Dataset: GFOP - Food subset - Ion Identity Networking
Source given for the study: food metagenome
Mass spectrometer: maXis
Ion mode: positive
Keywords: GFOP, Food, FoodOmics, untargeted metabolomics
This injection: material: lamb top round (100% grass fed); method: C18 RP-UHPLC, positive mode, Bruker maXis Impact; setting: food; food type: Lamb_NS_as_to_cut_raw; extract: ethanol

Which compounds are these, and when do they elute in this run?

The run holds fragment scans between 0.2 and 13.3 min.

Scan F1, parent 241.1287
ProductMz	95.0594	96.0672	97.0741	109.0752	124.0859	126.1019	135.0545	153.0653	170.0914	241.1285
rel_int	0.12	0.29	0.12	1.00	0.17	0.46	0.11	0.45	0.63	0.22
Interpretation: Neutral formula C10H16N4O3 ([M+H]+); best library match Anserine, SMILES Cn1cncc1CC(N=C(O)CCN)C(=O)O. (Organic acids and derivatives / Peptidomimetics). Retention time: 0.29 min.
Fragment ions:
  95.0594 C5H7N2+
  97.0741 C5H9N2+
  109.0752 C6H9N2+
  124.0859 C6H10N3+
  126.1019 C6H12N3+
  135.0545 C7H7N2O+
  153.0653 C7H9N2O2+ (C3H8N2O lost)
  170.0914 C7H12N3O2+ (C3H5NO lost)
  241.1285 C10H17N4O3+ precursor

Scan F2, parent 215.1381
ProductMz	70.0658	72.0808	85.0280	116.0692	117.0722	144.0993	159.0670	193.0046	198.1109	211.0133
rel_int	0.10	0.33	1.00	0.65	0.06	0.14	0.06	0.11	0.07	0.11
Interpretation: C10H19N2O3+; most likely C10H18N2O3 as [M+H]+. No structure assigned. Likely class: Carboxylic acids and derivatives. Retention time: 0.43 min.
Fragment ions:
  70.0658 C4H8N+
  72.0808 C4H10N+
  85.0280 C4H5O2+
  116.0692 C5H10NO2+ (C5H9NO lost)
  198.1109 C10H16NO3+ (NH3 lost)

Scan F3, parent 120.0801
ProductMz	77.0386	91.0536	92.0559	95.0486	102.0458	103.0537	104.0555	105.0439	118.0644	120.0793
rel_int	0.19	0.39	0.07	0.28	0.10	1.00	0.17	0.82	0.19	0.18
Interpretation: The ion is C8H10N+. Possibly formed in the source. Retention time: 0.47 min.
Fragment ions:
  77.0386 C6H5+ (C2H5N lost)
  91.0536 C7H7+ (CH3N lost)
  103.0537 C8H7+ (NH3 lost)
  120.0793 C8H10N+ precursor

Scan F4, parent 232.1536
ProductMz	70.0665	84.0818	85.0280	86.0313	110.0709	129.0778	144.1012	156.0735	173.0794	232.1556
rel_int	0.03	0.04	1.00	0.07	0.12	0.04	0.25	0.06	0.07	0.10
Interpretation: CAR 4:0, C11H21NO4, [M+H]+; acylcarnitine by its class-specific fragments. Retention time: 0.50 min.
Fragment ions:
  85.0280 C4H5O2+
  144.1012 C7H14NO2+ (C4H8O2 lost)
  173.0794 C8H13O4+ (C3H9N lost)
  232.1556 C11H22NO4+ precursor

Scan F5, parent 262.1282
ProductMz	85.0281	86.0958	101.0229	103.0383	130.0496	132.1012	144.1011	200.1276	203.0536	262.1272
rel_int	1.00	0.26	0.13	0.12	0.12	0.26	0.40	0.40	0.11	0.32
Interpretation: acylcarnitine; CAR 4:1;O2; C11H19NO6; [M+H]+. The places of the oxygens and of any double bond are not determined. Retention time: 0.37 min.
Fragment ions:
  85.0281 C4H5O2+
  86.0958 C5H12N+
  101.0229 C4H5O3+
  103.0383 C4H7O3+
  130.0496 C5H8NO3+
  132.1012 C6H14NO2+
  144.1011 C7H14NO2+
  200.1276 C10H18NO3+ (CH2O3 lost)
  203.0536 C8H11O6+ (C3H9N lost)
  262.1272 C11H20NO6+ precursor

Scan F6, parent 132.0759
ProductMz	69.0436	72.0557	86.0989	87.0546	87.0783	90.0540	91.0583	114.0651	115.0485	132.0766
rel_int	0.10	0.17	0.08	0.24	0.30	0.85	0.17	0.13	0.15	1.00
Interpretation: C4H9N3O2, [M+H]+: Creatine or an isomer (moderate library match). CN(CC(=O)O)C(=N)N. (Organic acids and derivatives > Carboxylic acids and derivatives). Retention time: 0.28 min.
Fragment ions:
  69.0436 C3H5N2+ (CH5NO2 lost)
  87.0546 C3H7N2O+ (CH3NO lost)
  90.0540 C3H8NO2+ (CH2N2 lost)
  114.0651 C4H8N3O+ (H2O lost)
  132.0766 C4H10N3O2+ precursor

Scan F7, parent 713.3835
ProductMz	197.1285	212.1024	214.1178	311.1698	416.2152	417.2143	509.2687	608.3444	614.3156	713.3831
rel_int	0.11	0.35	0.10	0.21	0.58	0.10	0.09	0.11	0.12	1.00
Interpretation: C31H53N8O11+; most likely C31H52N8O11 as [M+H]+. No structure assigned. Likely class: Peptidomimetics. Retention time: 3.17 min.
Fragment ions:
  197.1285 C10H17N2O2+
  212.1024 C9H14N3O3+
  214.1178 C9H16N3O3+
  608.3444 C26H50N5O11+
  614.3156 C26H44N7O10+ (C5H9NO lost)
  713.3831 C31H53N8O11+ precursor
Candidates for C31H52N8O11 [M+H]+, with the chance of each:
  CC(C)C(N)C(=O)N1CCCC1C(=O)NC(C(=O)N1CCCC1C(=O)NC(CC(N)=O)C(=O)NC(C(=O)NC(CO)C(=O)O)C(C)C)C(C)O (in silico) 0.15
  none of these 0.85

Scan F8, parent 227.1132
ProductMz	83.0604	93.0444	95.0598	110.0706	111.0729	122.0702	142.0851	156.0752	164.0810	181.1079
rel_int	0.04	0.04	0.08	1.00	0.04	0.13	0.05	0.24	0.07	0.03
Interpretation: Level 2: Carnosine | C9H14N4O3 | [M+H]+ | NCCC(O)=NC(Cc1cnc[nH]1)C(=O)O. Class: Organic acids and derivatives / Peptidomimetics. Retention time: 0.31 min.
Fragment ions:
  83.0604 C4H7N2+
  93.0444 C5H5N2+
  95.0598 C5H7N2+
  110.0706 C5H8N3+ histidine immonium
  122.0702 C6H8N3+
  156.0752 C6H10N3O2+ (C3H5NO lost)
  164.0810 C8H10N3O+ (CH5NO2 lost)
  181.1079 C8H13N4O+ (CH2O2 lost)
